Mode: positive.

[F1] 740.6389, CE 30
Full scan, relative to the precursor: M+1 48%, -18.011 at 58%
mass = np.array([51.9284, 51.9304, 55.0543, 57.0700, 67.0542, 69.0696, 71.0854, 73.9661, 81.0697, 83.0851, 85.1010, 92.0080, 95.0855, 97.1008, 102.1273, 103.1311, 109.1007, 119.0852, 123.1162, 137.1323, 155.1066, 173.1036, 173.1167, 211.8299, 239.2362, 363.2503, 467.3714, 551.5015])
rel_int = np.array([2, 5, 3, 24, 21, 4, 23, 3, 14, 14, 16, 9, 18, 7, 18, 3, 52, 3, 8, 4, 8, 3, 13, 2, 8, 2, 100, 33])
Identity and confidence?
Composition C44H86NO7+; not identified further. Likely class: Glycerolipids. Elutes at 22.0 min.
Peak formulas, by exact mass: m/z 551.5015 C35H67O4+ (loss of C9H19NO3); m/z 467.3714 C28H51O5+; m/z 239.2362 C16H31O+; m/z 173.1167 C9H17O3+; m/z 155.1066 C9H15O2+; m/z 123.1162 C9H15+; m/z 109.1007 C8H13+; m/z 97.1008 C7H13+; m/z 95.0855 C7H11+; m/z 85.1010 C6H13+; m/z 83.0851 C6H11+; m/z 81.0697 C6H9+; m/z 71.0854 C5H11+; m/z 69.0696 C5H9+; m/z 67.0542 C5H7+; m/z 57.0700 C4H9+

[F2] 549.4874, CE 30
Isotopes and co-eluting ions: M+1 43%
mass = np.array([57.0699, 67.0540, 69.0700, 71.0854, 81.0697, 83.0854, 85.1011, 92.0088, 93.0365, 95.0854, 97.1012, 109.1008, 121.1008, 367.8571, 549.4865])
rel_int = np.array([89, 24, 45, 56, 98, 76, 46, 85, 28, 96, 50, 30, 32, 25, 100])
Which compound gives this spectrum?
Composition C35H65O4+; not identified further. Likely class: Glycerolipids. Elutes at 22.0 min.
Peak formulas, by exact mass: m/z 549.4865 precursor; m/z 121.1008 C9H13+; m/z 109.1008 C8H13+; m/z 97.1012 C7H13+; m/z 95.0854 C7H11+; m/z 85.1011 C6H13+; m/z 83.0854 C6H11+; m/z 81.0697 C6H9+; m/z 71.0854 C5H11+; m/z 69.0700 C5H9+; m/z 67.0540 C5H7+; m/z 57.0699 C4H9+

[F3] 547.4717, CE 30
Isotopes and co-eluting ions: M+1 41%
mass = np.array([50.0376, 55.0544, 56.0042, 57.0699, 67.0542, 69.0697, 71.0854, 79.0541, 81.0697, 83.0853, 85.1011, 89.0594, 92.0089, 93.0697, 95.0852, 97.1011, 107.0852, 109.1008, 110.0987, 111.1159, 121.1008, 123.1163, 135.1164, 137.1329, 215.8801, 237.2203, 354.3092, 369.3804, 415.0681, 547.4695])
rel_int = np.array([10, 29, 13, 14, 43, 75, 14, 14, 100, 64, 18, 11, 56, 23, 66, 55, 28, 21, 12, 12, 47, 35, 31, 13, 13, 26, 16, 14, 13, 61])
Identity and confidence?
C35H63O4+; most likely C35H64O5 as [M+H-H2O]+. No structure assigned. Likely class: Glycerolipids. Elutes at 22.0 min.
Peak formulas, by exact mass: m/z 547.4695 precursor; m/z 237.2203 C16H29O+; m/z 137.1329 C10H17+; m/z 135.1164 C10H15+; m/z 123.1163 C9H15+; m/z 121.1008 C9H13+; m/z 111.1159 C8H15+; m/z 109.1008 C8H13+; m/z 107.0852 C8H11+; m/z 97.1011 C7H13+; m/z 95.0852 C7H11+; m/z 93.0697 C7H9+; m/z 85.1011 C6H13+; m/z 83.0853 C6H11+; m/z 81.0697 C6H9+; m/z 79.0541 C6H7+; m/z 71.0854 C5H11+; m/z 69.0697 C5H9+; m/z 67.0542 C5H7+; m/z 57.0699 C4H9+; m/z 55.0544 C4H7+

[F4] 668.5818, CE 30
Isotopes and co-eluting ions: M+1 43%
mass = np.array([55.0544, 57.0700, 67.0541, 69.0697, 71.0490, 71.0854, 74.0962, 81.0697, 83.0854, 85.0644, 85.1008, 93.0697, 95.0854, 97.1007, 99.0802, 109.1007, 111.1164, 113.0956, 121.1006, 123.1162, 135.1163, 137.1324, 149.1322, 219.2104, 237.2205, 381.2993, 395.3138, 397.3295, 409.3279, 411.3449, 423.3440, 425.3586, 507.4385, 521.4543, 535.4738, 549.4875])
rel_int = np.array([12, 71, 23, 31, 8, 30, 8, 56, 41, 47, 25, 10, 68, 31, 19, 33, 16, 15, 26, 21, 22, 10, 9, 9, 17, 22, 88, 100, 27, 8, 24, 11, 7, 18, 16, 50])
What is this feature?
Level 3: TG 37:1 | C40H74O6 | [M+NH4]+. Elutes at 22.0 min.
Peak formulas, by exact mass: m/z 549.4875 C35H65O4+ (loss of C5H13NO2); m/z 535.4738 C37H61NO+•; m/z 521.4543 C33H61O4+ (loss of C7H17NO2); m/z 507.4385 C32H59O4+ (loss of C8H19NO2); m/z 411.3449 C25H47O4+; m/z 397.3295 C24H45O4+; m/z 395.3138 C24H43O4+; m/z 381.2993 C23H41O4+; m/z 237.2205 C16H29O+; m/z 219.2104 C16H27+; m/z 149.1322 C11H17+; m/z 137.1324 C10H17+; m/z 135.1163 C10H15+; m/z 123.1162 C9H15+; m/z 121.1006 C9H13+; m/z 113.0956 C7H13O+; m/z 111.1164 C8H15+; m/z 109.1007 C8H13+; m/z 99.0802 C6H11O+; m/z 97.1007 C7H13+; m/z 95.0854 C7H11+; m/z 93.0697 C7H9+; m/z 85.1008 C6H13+; m/z 85.0644 C5H9O+; m/z 83.0854 C6H11+; m/z 81.0697 C6H9+; m/z 74.0962 C4H12N+; m/z 71.0854 C5H11+; m/z 71.0490 C4H7O+; m/z 69.0697 C5H9+; m/z 67.0541 C5H7+; m/z 57.0700 C4H9+; m/z 55.0544 C4H7+

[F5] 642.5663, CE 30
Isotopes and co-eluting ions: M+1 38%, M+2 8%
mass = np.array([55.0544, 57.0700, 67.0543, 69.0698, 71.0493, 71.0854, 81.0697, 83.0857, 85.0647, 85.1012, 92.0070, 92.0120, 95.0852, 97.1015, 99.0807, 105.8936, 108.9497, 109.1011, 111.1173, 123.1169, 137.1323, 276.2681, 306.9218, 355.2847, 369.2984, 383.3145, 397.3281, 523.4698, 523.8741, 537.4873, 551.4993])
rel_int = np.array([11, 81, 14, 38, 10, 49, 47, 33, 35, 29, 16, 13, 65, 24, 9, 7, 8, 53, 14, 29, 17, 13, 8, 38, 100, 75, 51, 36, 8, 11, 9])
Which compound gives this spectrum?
C38H76NO6+; most likely C38H72O6 as [M+NH4]+. No structure assigned. Likely class: Glycerolipids. Elutes at 22.1 min.
Peak formulas, by exact mass: m/z 537.4873 C34H65O4+ (loss of C4H11NO2); m/z 523.4698 C33H63O4+ (loss of C5H13NO2); m/z 383.3145 C23H43O4+; m/z 369.2984 C22H41O4+; m/z 355.2847 C21H39O4+; m/z 276.2681 C19H34N+; m/z 137.1323 C10H17+; m/z 123.1169 C9H15+; m/z 111.1173 C8H15+; m/z 109.1011 C8H13+; m/z 99.0807 C6H11O+; m/z 97.1015 C7H13+; m/z 95.0852 C7H11+; m/z 85.1012 C6H13+; m/z 85.0647 C5H9O+; m/z 83.0857 C6H11+; m/z 81.0697 C6H9+; m/z 71.0854 C5H11+; m/z 71.0493 C4H7O+; m/z 69.0698 C5H9+; m/z 67.0543 C5H7+; m/z 57.0700 C4H9+; m/z 55.0544 C4H7+

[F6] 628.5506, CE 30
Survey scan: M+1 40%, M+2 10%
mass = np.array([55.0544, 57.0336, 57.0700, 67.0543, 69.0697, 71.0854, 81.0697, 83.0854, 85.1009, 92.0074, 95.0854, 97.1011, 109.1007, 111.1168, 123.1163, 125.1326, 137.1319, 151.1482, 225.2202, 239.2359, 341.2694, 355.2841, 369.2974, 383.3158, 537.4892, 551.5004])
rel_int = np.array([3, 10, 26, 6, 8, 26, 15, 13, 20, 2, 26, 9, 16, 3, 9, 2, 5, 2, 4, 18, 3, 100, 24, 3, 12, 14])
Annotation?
C37H74NO6+; most likely C37H70O6 as [M+NH4]+. No structure assigned. Likely class: Glycerolipids. Elutes at 22.1 min.
Peak formulas, by exact mass: m/z 551.5004 C35H67O4+ (loss of C2H7NO2); m/z 537.4892 C37H63NO+•; m/z 355.2841 C21H39O4+; m/z 239.2359 C16H31O+; m/z 225.2202 C15H29O+; m/z 137.1319 C10H17+; m/z 123.1163 C9H15+; m/z 109.1007 C8H13+; m/z 97.1011 C7H13+; m/z 95.0854 C7H11+; m/z 85.1009 C6H13+; m/z 83.0854 C6H11+; m/z 81.0697 C6H9+; m/z 71.0854 C5H11+; m/z 69.0697 C5H9+; m/z 67.0543 C5H7+; m/z 57.0700 C4H9+; m/z 57.0336 C3H5O+

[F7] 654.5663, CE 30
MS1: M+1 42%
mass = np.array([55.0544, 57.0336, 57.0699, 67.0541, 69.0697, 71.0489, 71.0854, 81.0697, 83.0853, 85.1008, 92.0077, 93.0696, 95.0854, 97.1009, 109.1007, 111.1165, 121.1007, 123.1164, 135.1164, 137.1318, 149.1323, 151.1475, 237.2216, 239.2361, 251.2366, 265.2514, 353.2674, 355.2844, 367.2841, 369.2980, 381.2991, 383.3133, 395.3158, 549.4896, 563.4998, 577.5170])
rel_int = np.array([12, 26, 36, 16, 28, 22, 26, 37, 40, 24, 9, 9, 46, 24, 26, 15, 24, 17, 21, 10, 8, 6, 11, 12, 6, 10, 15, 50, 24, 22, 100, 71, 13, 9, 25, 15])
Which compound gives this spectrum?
C39H76NO6+; most likely C39H72O6 as [M+NH4]+. No structure assigned. Likely class: Glycerolipids. Elutes at 22.1 min.
Peak formulas, by exact mass: m/z 577.5170 C37H69O4+ (loss of C2H7NO2); m/z 395.3158 C24H43O4+; m/z 383.3133 C23H43O4+; m/z 381.2991 C23H41O4+; m/z 369.2980 C22H41O4+; m/z 367.2841 C22H39O4+; m/z 355.2844 C21H39O4+; m/z 353.2674 C21H37O4+; m/z 265.2514 C18H33O+; m/z 251.2366 C17H31O+; m/z 239.2361 C16H31O+; m/z 237.2216 C16H29O+; m/z 151.1475 C11H19+; m/z 149.1323 C11H17+; m/z 137.1318 C10H17+; m/z 135.1164 C10H15+; m/z 123.1164 C9H15+; m/z 121.1007 C9H13+; m/z 111.1165 C8H15+; m/z 109.1007 C8H13+; m/z 97.1009 C7H13+; m/z 95.0854 C7H11+; m/z 93.0696 C7H9+; m/z 85.1008 C6H13+; m/z 83.0853 C6H11+; m/z 81.0697 C6H9+; m/z 71.0854 C5H11+; m/z 71.0489 C4H7O+; m/z 69.0697 C5H9+; m/z 67.0541 C5H7+; m/z 57.0699 C4H9+; m/z 57.0336 C3H5O+; m/z 55.0544 C4H7+

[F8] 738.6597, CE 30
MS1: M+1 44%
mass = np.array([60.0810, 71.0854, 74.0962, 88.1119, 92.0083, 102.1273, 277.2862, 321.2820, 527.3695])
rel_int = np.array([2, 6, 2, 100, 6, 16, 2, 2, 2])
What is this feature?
Level 4: C45H88NO6+. Elutes at 22.1 min.
Peak formulas, by exact mass: m/z 71.0854 C5H11+

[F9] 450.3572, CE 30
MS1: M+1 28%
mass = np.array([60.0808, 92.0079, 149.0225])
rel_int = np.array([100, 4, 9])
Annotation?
Composition C27H48NO4+; not identified further. Elutes at 22.1 min.
Peak formulas, by exact mass: m/z 149.0225 C8H5O3+; m/z 60.0808 C3H10N+

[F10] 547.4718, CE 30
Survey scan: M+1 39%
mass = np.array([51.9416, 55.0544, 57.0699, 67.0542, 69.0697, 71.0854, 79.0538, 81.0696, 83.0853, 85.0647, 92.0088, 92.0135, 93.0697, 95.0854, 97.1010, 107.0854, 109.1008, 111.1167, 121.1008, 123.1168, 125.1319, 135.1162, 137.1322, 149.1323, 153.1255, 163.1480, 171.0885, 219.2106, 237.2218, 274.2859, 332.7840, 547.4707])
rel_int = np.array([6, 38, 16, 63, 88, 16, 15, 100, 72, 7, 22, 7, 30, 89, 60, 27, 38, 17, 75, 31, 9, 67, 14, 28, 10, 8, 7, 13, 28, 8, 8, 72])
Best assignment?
Composition C35H63O4+; not identified further. Likely class: Glycerolipids. Elutes at 22.2 min.
Peak formulas, by exact mass: m/z 547.4707 precursor; m/z 219.2106 C16H27+; m/z 163.1480 C12H19+; m/z 149.1323 C11H17+; m/z 137.1322 C10H17+; m/z 135.1162 C10H15+; m/z 125.1319 C9H17+; m/z 123.1168 C9H15+; m/z 121.1008 C9H13+; m/z 111.1167 C8H15+; m/z 109.1008 C8H13+; m/z 107.0854 C8H11+; m/z 97.1010 C7H13+; m/z 95.0854 C7H11+; m/z 93.0697 C7H9+; m/z 85.0647 C5H9O+; m/z 83.0853 C6H11+; m/z 81.0696 C6H9+; m/z 79.0538 C6H7+; m/z 71.0854 C5H11+; m/z 69.0697 C5H9+; m/z 67.0542 C5H7+; m/z 57.0699 C4H9+; m/z 55.0544 C4H7+

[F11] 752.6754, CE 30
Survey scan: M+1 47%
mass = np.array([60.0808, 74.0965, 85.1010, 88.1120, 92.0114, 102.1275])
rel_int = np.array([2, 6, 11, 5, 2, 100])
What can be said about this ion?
Precursor ion composition C46H90NO6+; no structure assigned. Elutes at 22.2 min.
Peak formulas, by exact mass: m/z 85.1010 C6H13+

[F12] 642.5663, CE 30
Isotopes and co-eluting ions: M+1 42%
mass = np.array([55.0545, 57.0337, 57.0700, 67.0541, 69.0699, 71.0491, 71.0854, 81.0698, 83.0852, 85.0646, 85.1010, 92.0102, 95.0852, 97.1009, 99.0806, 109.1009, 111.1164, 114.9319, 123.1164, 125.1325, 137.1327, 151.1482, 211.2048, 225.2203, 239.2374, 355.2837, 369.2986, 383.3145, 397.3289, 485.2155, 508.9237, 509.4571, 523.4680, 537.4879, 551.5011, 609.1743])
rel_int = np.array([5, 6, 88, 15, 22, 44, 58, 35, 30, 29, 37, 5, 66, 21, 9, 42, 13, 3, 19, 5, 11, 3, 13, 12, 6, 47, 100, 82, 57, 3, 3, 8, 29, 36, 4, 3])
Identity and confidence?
triacylglycerol; TG 35:0; C38H72O6; [M+NH4]+. Elutes at 22.2 min.
Peak formulas, by exact mass: m/z 551.5011 C35H67O4+ (loss of C3H9NO2); m/z 537.4879 C34H65O4+ (loss of C4H11NO2); m/z 397.3289 C24H45O4+; m/z 383.3145 C23H43O4+; m/z 369.2986 C22H41O4+; m/z 355.2837 C21H39O4+; m/z 225.2203 C15H29O+; m/z 211.2048 C14H27O+; m/z 137.1327 C10H17+; m/z 125.1325 C9H17+; m/z 123.1164 C9H15+; m/z 111.1164 C8H15+; m/z 109.1009 C8H13+; m/z 99.0806 C6H11O+; m/z 97.1009 C7H13+; m/z 95.0852 C7H11+; m/z 85.1010 C6H13+; m/z 85.0646 C5H9O+; m/z 83.0852 C6H11+; m/z 81.0698 C6H9+; m/z 71.0854 C5H11+; m/z 71.0491 C4H7O+; m/z 69.0699 C5H9+; m/z 67.0541 C5H7+; m/z 57.0700 C4H9+; m/z 57.0337 C3H5O+; m/z 55.0545 C4H7+

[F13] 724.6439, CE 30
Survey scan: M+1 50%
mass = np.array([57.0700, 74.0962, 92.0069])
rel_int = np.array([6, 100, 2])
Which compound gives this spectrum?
Formula only (level 4): ion C44H86NO6+; adduct uncertain. Elutes at 22.2 min.
Peak formulas, by exact mass: m/z 57.0700 C4H9+

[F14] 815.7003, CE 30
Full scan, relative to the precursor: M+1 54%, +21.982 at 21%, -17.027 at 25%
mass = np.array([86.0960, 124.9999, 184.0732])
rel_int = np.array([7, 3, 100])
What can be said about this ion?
Fragments are those of a sphingomyelin. Mass fits SM 42:1;O2, C47H95N2O6P, as [M+H]+. Elutes at 22.2 min.
Peak formulas, by exact mass: m/z 184.0732 C5H15NO4P+; m/z 86.0960 C5H12N+

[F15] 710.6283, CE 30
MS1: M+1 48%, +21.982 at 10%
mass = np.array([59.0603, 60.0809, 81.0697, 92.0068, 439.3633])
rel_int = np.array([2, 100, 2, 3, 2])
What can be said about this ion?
Best ion formula, uncertain: C43H84NO6+. Elutes at 22.2 min.

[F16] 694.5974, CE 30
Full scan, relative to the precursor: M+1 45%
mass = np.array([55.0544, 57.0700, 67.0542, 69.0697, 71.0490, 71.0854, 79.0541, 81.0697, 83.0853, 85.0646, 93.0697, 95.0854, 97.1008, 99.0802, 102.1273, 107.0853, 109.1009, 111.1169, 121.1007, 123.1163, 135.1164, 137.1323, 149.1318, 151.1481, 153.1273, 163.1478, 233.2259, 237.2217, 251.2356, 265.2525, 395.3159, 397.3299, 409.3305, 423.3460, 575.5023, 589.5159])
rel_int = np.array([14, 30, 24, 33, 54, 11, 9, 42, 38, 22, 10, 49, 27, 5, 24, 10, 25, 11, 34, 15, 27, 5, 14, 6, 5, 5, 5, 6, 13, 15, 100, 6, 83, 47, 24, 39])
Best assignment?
Composition C42H80NO6+; not identified further. Likely class: Glycerolipids. Elutes at 22.2 min.
Peak formulas, by exact mass: m/z 589.5159 C38H69O4+ (loss of C4H11NO2); m/z 575.5023 C37H67O4+ (loss of C5H13NO2); m/z 423.3460 C26H47O4+; m/z 409.3305 C25H45O4+; m/z 397.3299 C24H45O4+; m/z 395.3159 C24H43O4+; m/z 265.2525 C18H33O+; m/z 251.2356 C17H31O+; m/z 233.2259 C17H29+; m/z 163.1478 C12H19+; m/z 153.1273 C10H17O+; m/z 151.1481 C11H19+; m/z 149.1318 C11H17+; m/z 137.1323 C10H17+; m/z 135.1164 C10H15+; m/z 123.1163 C9H15+; m/z 121.1007 C9H13+; m/z 111.1169 C8H15+; m/z 109.1009 C8H13+; m/z 107.0853 C8H11+; m/z 99.0802 C6H11O+; m/z 97.1008 C7H13+; m/z 95.0854 C7H11+; m/z 93.0697 C7H9+; m/z 85.0646 C5H9O+; m/z 83.0853 C6H11+; m/z 81.0697 C6H9+; m/z 79.0541 C6H7+; m/z 71.0854 C5H11+; m/z 71.0490 C4H7O+; m/z 69.0697 C5H9+; m/z 67.0542 C5H7+; m/z 57.0700 C4H9+; m/z 55.0544 C4H7+

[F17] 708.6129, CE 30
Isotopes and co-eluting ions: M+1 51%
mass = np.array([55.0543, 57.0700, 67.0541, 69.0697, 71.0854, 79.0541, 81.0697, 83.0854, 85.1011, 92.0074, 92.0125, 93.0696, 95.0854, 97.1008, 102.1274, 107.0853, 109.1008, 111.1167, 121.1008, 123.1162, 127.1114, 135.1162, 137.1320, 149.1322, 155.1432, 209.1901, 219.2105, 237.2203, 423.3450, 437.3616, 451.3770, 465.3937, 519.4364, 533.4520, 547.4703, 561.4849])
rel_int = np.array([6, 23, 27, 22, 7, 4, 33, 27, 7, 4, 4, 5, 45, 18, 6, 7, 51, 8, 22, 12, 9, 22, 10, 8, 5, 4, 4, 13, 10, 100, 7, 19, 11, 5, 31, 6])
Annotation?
Level 3: TG 40:2 | C43H78O6 | [M+NH4]+. Only the total of carbons and double bonds is known. Elutes at 22.3 min.
Peak formulas, by exact mass: m/z 561.4849 C36H65O4+ (loss of C7H17NO2); m/z 547.4703 C35H63O4+ (loss of C8H19NO2); m/z 465.3937 C29H53O4+; m/z 451.3770 C28H51O4+; m/z 437.3616 C27H49O4+; m/z 423.3450 C26H47O4+; m/z 237.2203 C16H29O+; m/z 219.2105 C16H27+; m/z 155.1432 C10H19O+; m/z 149.1322 C11H17+; m/z 137.1320 C10H17+; m/z 135.1162 C10H15+; m/z 127.1114 C8H15O+; m/z 123.1162 C9H15+; m/z 121.1008 C9H13+; m/z 111.1167 C8H15+; m/z 109.1008 C8H13+; m/z 107.0853 C8H11+; m/z 102.1274 C6H16N+; m/z 97.1008 C7H13+; m/z 95.0854 C7H11+; m/z 93.0696 C7H9+; m/z 85.1011 C6H13+; m/z 83.0854 C6H11+; m/z 81.0697 C6H9+; m/z 71.0854 C5H11+; m/z 69.0697 C5H9+; m/z 67.0541 C5H7+; m/z 57.0700 C4H9+; m/z 55.0543 C4H7+

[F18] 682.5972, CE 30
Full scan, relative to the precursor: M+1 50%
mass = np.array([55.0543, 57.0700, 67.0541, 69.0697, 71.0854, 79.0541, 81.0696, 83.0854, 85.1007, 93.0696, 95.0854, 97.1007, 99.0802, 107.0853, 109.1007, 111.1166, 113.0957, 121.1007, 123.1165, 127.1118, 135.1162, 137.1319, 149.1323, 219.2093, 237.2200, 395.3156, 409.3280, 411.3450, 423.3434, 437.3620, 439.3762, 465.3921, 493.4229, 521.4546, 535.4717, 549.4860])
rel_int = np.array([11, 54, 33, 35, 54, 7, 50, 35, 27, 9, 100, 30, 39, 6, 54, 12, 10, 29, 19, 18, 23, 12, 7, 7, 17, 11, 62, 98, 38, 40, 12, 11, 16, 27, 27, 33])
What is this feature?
[M+NH4]+ of TG 38:1, C41H76O6 (rule-based lipid annotation). Elutes at 22.3 min.
Peak formulas, by exact mass: m/z 549.4860 C35H65O4+ (loss of C6H15NO2); m/z 535.4717 C34H63O4+ (loss of C7H17NO2); m/z 521.4546 C33H61O4+ (loss of C8H19NO2); m/z 493.4229 C31H57O4+ (loss of C10H23NO2); m/z 465.3921 C29H53O4+; m/z 439.3762 C27H51O4+; m/z 437.3620 C27H49O4+; m/z 411.3450 C25H47O4+; m/z 395.3156 C24H43O4+; m/z 237.2200 C16H29O+; m/z 219.2093 C16H27+; m/z 149.1323 C11H17+; m/z 137.1319 C10H17+; m/z 135.1162 C10H15+; m/z 127.1118 C8H15O+; m/z 123.1165 C9H15+; m/z 121.1007 C9H13+; m/z 113.0957 C7H13O+; m/z 111.1166 C8H15+; m/z 109.1007 C8H13+; m/z 107.0853 C8H11+; m/z 99.0802 C6H11O+; m/z 97.1007 C7H13+; m/z 95.0854 C7H11+; m/z 93.0696 C7H9+; m/z 85.1007 C6H13+; m/z 83.0854 C6H11+; m/z 81.0696 C6H9+; m/z 79.0541 C6H7+; m/z 71.0854 C5H11+; m/z 69.0697 C5H9+; m/z 67.0541 C5H7+; m/z 57.0700 C4H9+; m/z 55.0543 C4H7+

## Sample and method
Organism: Mus musculus
Mass spectrometer: Thermo Q Exactive Orbitrap
Dose: 100 uM
Genotype: wild type
Time: 96 h
Treatment: branched-chain fatty acid mix (iso-FA 16:0, iso-FA 17:0, anteiso-FA 17:0)
Material: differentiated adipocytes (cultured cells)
Strain: 3T3-L1
Dataset: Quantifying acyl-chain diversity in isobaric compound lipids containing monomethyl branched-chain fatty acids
